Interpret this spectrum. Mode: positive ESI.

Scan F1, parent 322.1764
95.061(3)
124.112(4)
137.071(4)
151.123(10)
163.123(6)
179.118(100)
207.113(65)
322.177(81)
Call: Ion C16H24N3O4+, likely [M+H]+ of C16H23N3O4; structure open. tR 2.7 min.
Peaks:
137.071: C7H9N2O+
151.123: C9H15N2+
163.123: C10H15N2+
179.118: C10H15N2O+
207.113: C11H15N2O2+
322.177: C16H24N3O4+ (precursor)

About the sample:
Source: Amycolatopsis
Mass spectrometer: Q-Exactive
Preparation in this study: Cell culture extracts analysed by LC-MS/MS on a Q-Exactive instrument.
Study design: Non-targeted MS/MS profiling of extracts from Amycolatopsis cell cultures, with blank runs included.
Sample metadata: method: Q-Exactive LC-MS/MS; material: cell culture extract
Project: Amycolatopsis Extracts
